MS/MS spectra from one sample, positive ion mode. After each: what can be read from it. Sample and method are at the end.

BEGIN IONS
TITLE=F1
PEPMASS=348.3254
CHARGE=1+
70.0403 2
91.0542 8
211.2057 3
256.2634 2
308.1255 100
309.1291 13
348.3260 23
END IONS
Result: No confident match or formula. RT 278 s.

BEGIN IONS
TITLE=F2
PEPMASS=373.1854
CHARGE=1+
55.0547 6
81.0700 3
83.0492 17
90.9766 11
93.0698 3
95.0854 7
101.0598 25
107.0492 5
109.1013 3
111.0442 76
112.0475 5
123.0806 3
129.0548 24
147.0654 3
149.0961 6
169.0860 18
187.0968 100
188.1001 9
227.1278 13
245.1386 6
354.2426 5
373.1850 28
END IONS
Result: Composition C18H29O8+; not identified further. (p = 0.96). RT 268 s.
Assigned peaks: 55.0547 C4H7+; 83.0492 C5H7O+; 95.0854 C7H11+; 101.0598 C5H9O2+; 107.0492 C7H7O+; 111.0442 C6H7O2+; 129.0548 C6H9O3+; 149.0961 C10H13O+; 169.0860 C9H13O3+; 187.0968 C9H15O4+; 227.1278 C12H19O4+; 245.1386 C12H21O5+; 373.1850 precursor

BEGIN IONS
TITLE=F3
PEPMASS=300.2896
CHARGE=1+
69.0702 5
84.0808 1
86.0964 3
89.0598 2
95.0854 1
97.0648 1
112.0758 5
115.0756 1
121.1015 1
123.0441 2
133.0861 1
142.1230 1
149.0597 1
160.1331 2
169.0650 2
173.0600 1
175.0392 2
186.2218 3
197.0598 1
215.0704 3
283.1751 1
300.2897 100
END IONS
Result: Composition C18H38NO2+; not identified further. (p = 0.99). RT 247 s.
Assigned peaks: 69.0702 C5H9+; 84.0808 C5H10N+; 86.0964 C5H12N+; 95.0854 C7H11+; 97.0648 C6H9O+; 112.0758 C6H10NO+; 115.0756 C6H11O2+; 121.1015 C9H13+; 142.1230 C8H16NO+; 160.1331 C8H18NO2+; 186.2218 C12H28N+; 300.2897 precursor

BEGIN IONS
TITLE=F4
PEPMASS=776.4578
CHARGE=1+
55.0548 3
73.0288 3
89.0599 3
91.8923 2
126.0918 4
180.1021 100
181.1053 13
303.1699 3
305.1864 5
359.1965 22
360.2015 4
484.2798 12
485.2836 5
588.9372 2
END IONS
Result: No confident match or formula. RT 266 s.

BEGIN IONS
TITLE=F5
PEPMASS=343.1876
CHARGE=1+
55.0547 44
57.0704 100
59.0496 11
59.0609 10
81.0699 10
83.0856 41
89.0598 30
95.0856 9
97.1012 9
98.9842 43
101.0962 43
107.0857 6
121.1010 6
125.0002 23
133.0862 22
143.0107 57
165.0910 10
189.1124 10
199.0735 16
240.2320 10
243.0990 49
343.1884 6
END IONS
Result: C14H32O7P+; most likely C14H31O7P as [M+H]+. No structure assigned. (p = 0.93). RT 278 s.
Assigned peaks: 55.0547 C4H7+; 57.0704 C4H9+; 59.0496 C3H7O+; 81.0699 C6H9+; 83.0856 C6H11+; 89.0598 C4H9O2+; 95.0856 C7H11+; 97.1012 C7H13+; 98.9842 H4O4P+; 101.0962 C6H13O+; 107.0857 C8H11+; 121.1010 C9H13+; 125.0002 C2H6O4P+; 133.0862 C6H13O3+; 143.0107 C2H8O5P+; 165.0910 C10H13O2+; 189.1124 C9H17O4+; 199.0735 C6H16O5P+; 243.0990 C8H20O6P+; 343.1884 precursor
Possible structures for C14H31O7P [M+H]+ (probability): bis(2-butoxyethyl) 2-hydroxyethyl phosphate, CCCCOCCOP(=O)(OCCO)OCCOCCCC: 0.30; CCCCOCCOCCOP(=O)(O)OCCOCCCC (in silico): 0.11; something else: 0.59

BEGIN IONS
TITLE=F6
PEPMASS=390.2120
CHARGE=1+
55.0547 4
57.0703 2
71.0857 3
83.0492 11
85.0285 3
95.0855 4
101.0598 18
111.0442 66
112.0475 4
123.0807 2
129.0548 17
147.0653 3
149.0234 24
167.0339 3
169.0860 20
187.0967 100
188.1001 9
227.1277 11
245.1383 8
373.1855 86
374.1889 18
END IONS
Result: Composition C18H32NO8+; not identified further. (p = 1.00). RT 268 s.
Assigned peaks: 83.0492 C5H7O+; 101.0598 C5H9O2+; 111.0442 C6H7O2+; 129.0548 C6H9O3+; 149.0234 C8H5O3+; 169.0860 C9H13O3+; 187.0967 C9H15O4+; 227.1277 C12H19O4+; 245.1383 C12H21O5+; 373.1855 C18H29O8+ loss of NH3

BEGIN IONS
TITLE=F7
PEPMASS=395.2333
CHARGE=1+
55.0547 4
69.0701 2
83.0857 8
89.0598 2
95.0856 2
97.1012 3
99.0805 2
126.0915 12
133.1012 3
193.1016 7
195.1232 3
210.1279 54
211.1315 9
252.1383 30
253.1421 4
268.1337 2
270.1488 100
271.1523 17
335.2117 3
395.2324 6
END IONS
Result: Composition C24H31N2O3+; not identified further. (p = 0.97). RT 272 s.
Assigned peaks: 55.0547 C4H7+; 83.0857 C6H11+; 126.0915 C7H12NO+; 193.1016 C15H13+; 210.1279 C15H16N+; 252.1383 C17H18NO+; 270.1488 C17H20NO2+; 395.2324 precursor

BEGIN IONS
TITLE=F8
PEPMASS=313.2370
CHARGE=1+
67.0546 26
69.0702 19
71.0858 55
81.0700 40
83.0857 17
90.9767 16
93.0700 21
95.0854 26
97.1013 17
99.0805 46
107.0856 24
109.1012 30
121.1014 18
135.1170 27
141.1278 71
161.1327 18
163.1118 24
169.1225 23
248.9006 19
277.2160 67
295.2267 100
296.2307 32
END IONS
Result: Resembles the [M+H]+ spectrum of FA 18:2;O (m/z 297.2424); the precursor differs by +O. Ion C18H33O4+, neutral C18H32O4. The formula is firmer than the structure. RT 253 s.
Assigned peaks: 67.0546 C5H7+; 69.0702 C5H9+; 71.0858 C5H11+; 81.0700 C6H9+; 83.0857 C6H11+; 93.0700 C7H9+; 95.0854 C7H11+; 97.1013 C7H13+; 99.0805 C6H11O+; 107.0856 C8H11+; 109.1012 C8H13+; 121.1014 C9H13+; 135.1170 C10H15+; 161.1327 C12H17+; 163.1118 C11H15O+; 169.1225 C10H17O2+; 277.2160 C18H29O2+ loss of 2 H2O; 295.2267 C18H31O3+ loss of H2O

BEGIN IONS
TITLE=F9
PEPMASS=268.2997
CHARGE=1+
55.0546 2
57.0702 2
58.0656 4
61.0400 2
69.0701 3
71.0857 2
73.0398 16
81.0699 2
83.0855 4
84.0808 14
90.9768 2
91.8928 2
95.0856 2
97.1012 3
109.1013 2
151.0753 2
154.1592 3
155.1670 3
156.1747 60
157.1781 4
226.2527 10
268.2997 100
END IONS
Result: Composition C18H38N+; not identified further. (p = 0.90). RT 290 s.
Assigned peaks: 58.0656 C3H8N+; 69.0701 C5H9+; 83.0855 C6H11+; 84.0808 C5H10N+; 97.1012 C7H13+; 154.1592 C10H20N+; 156.1747 C10H22N+; 226.2527 C15H32N+ loss of C3H6; 268.2997 precursor

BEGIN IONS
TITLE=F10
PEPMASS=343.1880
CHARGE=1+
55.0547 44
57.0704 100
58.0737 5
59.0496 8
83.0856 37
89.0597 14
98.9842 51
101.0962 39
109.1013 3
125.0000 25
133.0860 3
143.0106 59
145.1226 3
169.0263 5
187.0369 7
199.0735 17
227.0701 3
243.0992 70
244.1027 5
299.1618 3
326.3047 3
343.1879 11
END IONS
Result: C14H32O7P+; most likely C14H31O7P as [M+H]+. No structure assigned. (p = 0.96). RT 249 s.
Assigned peaks: 55.0547 C4H7+; 57.0704 C4H9+; 59.0496 C3H7O+; 83.0856 C6H11+; 89.0597 C4H9O2+; 98.9842 H4O4P+; 101.0962 C6H13O+; 125.0000 C2H6O4P+; 143.0106 C2H8O5P+; 169.0263 C4H10O5P+; 187.0369 C4H12O6P+; 199.0735 C6H16O5P+; 243.0992 C8H20O6P+; 343.1879 precursor
Possible structures for C14H31O7P [M+H]+ (probability): bis(2-butoxyethyl) 2-hydroxyethyl phosphate, CCCCOCCOP(=O)(OCCO)OCCOCCCC: 0.30; CCCCOCCOCCOP(=O)(O)OCCOCCCC (in silico): 0.11; something else: 0.59

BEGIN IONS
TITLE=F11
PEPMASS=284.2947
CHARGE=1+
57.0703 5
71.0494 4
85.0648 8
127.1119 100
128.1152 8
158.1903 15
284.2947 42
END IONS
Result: Composition C18H38NO+; not identified further. (p = 1.00). RT 257 s.
Assigned peaks: 57.0703 C4H9+; 71.0494 C4H7O+; 85.0648 C5H9O+; 127.1119 C8H15O+; 158.1903 C10H24N+; 284.2947 precursor

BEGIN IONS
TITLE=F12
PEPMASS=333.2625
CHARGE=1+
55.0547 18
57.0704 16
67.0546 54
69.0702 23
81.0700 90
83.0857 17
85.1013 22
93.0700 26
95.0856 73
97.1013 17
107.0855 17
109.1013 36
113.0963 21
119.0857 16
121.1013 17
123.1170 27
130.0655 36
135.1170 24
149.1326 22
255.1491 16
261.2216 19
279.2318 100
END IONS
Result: C18H37O5+; most likely C18H36O5 as [M+H]+. No structure assigned. (p = 0.97). RT 239 s.
Assigned peaks: 55.0547 C4H7+; 57.0704 C4H9+; 67.0546 C5H7+; 69.0702 C5H9+; 81.0700 C6H9+; 83.0857 C6H11+; 85.1013 C6H13+; 93.0700 C7H9+; 95.0856 C7H11+; 97.1013 C7H13+; 107.0855 C8H11+; 109.1013 C8H13+; 113.0963 C7H13O+; 119.0857 C9H11+; 121.1013 C9H13+; 123.1170 C9H15+; 135.1170 C10H15+; 149.1326 C11H17+; 261.2216 C18H29O+ loss of H8O4; 279.2318 C18H31O2+ loss of 3 H2O
Possible structures for C18H36O5 [M+H]+ (probability): CCCCCC(O)C(O)CC(O)CCCCCCCCC(=O)O (in silico): 0.05; 9,10,13-trihydroxystearic acid, CCCCCC(O)CCC(O)C(O)CCCCCCCC(=O)O: 0.04; 9,12,13-trihydroxyoctadecanoic acid, CCCCCC(O)C(O)CCC(O)CCCCCCCC(=O)O (in silico): 0.03; something else: 0.88

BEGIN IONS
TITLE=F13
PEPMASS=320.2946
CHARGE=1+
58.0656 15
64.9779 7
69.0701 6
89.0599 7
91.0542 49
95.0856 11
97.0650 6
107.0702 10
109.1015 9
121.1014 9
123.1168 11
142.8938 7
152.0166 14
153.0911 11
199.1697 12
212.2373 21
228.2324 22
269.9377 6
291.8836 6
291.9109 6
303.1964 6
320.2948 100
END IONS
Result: Composition C21H38NO+; not identified further. (p = 0.98). RT 284 s.
Assigned peaks: 58.0656 C3H8N+; 69.0701 C5H9+; 91.0542 C7H7+; 95.0856 C7H11+; 97.0650 C6H9O+; 109.1015 C8H13+; 121.1014 C9H13+; 123.1168 C9H15+; 212.2373 C14H30N+; 228.2324 C14H30NO+ loss of C7H8; 320.2948 precursor
Possible structures for C21H38NO [M]+ (probability): benzyl-(2-hydroxydodecyl)-dimethylazanium, CCCCCCCCCCC(O)C[N+](C)(C)Cc1ccccc1: 0.30; benzyl-(7-hydroxydodecyl)-dimethylazanium, CCCCCC(O)CCCCCC[N+](C)(C)Cc1ccccc1: 0.10; benzyl-(5-hydroxydodecyl)-dimethylazanium, CCCCCCCC(O)CCCC[N+](C)(C)Cc1ccccc1: 0.05; something else: 0.55

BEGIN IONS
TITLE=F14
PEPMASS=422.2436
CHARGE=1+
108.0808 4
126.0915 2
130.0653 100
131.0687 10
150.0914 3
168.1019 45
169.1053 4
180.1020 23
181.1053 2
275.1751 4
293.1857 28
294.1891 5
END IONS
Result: C25H32N3O3+; most likely C25H31N3O3 as [M+H]+. No structure assigned. (p = 0.90). RT 256 s.
Assigned peaks: 108.0808 C7H10N+; 130.0653 C9H8N+; 168.1019 C9H14NO2+; 180.1020 C10H14NO2+; 293.1857 C16H25N2O3+

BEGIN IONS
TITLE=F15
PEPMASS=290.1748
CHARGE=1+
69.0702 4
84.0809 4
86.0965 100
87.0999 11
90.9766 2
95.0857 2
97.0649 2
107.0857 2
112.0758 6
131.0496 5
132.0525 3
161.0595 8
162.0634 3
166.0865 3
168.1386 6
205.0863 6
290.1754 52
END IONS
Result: [M+H]+ of C17H23NO3. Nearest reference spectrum Tetrahydropiperine, O=C(CCCCc1ccc2c(c1)OCO2)N1CCCCC1; the fit is partial, so an isomer is as likely. RT 283 s.
Assigned peaks: 69.0702 C5H9+; 84.0809 C5H10N+; 86.0965 C5H12N+; 112.0758 C6H10NO+; 131.0496 C9H7O+; 161.0595 C10H9O2+; 168.1386 C10H18NO+; 205.0863 C12H13O3+ loss of C5H11N; 290.1754 precursor

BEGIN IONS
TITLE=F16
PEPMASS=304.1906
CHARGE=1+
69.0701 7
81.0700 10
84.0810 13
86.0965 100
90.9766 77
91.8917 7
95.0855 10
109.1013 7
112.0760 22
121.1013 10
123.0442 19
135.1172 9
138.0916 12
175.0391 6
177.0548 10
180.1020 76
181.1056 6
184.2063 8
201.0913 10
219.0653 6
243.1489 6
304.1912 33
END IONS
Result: Composition C18H26NO3+; not identified further. (p = 0.99). RT 245 s.
Assigned peaks: 69.0701 C5H9+; 81.0700 C6H9+; 84.0810 C5H10N+; 86.0965 C5H12N+; 95.0855 C7H11+; 109.1013 C8H13+; 112.0760 C6H10NO+; 121.1013 C9H13+; 123.0442 C7H7O2+; 135.1172 C10H15+; 138.0916 C8H12NO+; 175.0391 C10H7O3+; 177.0548 C10H9O3+; 180.1020 C10H14NO2+; 201.0913 C13H13O2+; 304.1912 precursor

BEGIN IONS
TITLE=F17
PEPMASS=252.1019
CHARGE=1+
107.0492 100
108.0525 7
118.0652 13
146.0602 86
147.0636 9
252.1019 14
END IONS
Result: C16H14NO2+; most likely C16H13NO2 as [M+H]+. No structure assigned. (p = 0.79). RT 237 s.
Assigned peaks: 107.0492 C7H7O+; 118.0652 C8H8N+; 146.0602 C9H8NO+; 252.1019 precursor
Possible structures for C16H13NO2 [M+H]+ (probability): 1-[(4-hydroxyphenyl)methyl]indole-3-carbaldehyde, O=Cc1cn(Cc2ccc(O)cc2)c2ccccc12: 0.19; something else: 0.81

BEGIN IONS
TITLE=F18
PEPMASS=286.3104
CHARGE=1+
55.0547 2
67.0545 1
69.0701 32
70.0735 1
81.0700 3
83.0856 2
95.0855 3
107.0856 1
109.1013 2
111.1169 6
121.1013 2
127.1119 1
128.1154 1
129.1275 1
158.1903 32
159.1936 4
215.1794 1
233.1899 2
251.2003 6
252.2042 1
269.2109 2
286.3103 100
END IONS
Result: Composition C18H40NO+; not identified further. (p = 1.00). RT 246 s.
Assigned peaks: 55.0547 C4H7+; 67.0545 C5H7+; 69.0701 C5H9+; 81.0700 C6H9+; 83.0856 C6H11+; 95.0855 C7H11+; 109.1013 C8H13+; 111.1169 C8H15+; 127.1119 C8H15O+; 158.1903 C10H24N+; 286.3103 precursor

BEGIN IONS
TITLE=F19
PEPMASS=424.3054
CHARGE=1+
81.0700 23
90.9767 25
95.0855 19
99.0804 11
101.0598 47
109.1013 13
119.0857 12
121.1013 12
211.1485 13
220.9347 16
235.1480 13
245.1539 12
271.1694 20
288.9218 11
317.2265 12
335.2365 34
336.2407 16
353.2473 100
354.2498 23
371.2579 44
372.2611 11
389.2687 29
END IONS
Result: C24H42NO5+; most likely C24H38O5 as [M+NH4]+. No structure assigned. (p = 0.90). RT 242 s.
Assigned peaks: 81.0700 C6H9+; 95.0855 C7H11+; 99.0804 C6H11O+; 101.0598 C5H9O2+; 109.1013 C8H13+; 119.0857 C9H11+; 121.1013 C9H13+; 211.1485 C16H19+; 335.2365 C24H31O+ loss of H11NO4; 353.2473 C24H33O2+ loss of H9NO3; 371.2579 C24H35O3+ loss of 2 H2O + NH3; 389.2687 C24H37O4+ loss of H2O + NH3
Possible structures for C24H38O5 [M+NH4]+ (probability): 3-alpha-7-beta-12-keto, CC(CCC(=O)O)C1CCC2C3C(O)CC4CC(O)CCC4(C)C3CC(=O)C12C: 0.25; 7-Ketodeoxycholic acid, CC(CCC(=O)O)C1CCC2C3C(=O)CC4CC(O)CCC4(C)C3CC(O)C12C: 0.11; CC(CCC(=O)O)C1CCC2C3C(=CC(O)C12C)C1(C)CCC(O)CC1CC3O: 0.05; something else: 0.59

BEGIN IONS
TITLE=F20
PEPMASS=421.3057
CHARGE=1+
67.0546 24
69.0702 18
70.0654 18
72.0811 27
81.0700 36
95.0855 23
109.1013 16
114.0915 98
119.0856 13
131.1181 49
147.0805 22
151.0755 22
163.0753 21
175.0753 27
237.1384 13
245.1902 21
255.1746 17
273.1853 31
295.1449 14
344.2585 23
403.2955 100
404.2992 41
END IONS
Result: C24H41N2O4+; most likely C24H40N2O4 as [M+H]+. No structure assigned. (p = 0.80). RT 277 s.
Assigned peaks: 67.0546 C5H7+; 69.0702 C5H9+; 70.0654 C4H8N+; 72.0811 C4H10N+; 81.0700 C6H9+; 95.0855 C7H11+; 109.1013 C8H13+; 114.0915 C6H12NO+; 119.0856 C9H11+; 131.1181 C6H15N2O+; 147.0805 C10H11O+; 151.0755 C9H11O2+; 163.0753 C10H11O2+; 175.0753 C11H11O2+; 245.1902 C17H25O+; 273.1853 C18H25O2+; 344.2585 C22H34NO2+ loss of C2H7NO2; 403.2955 C24H39N2O3+ loss of H2O

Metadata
Organism or sample type: Homo sapiens
Acquired on: Q Exactive
Study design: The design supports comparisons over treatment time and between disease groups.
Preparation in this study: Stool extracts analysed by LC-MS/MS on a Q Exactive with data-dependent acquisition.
Sample: material: feces; clinical group: inflammatory bowel disease; time: week 6
Project: Untargeted Metabolomics Samples UCSD
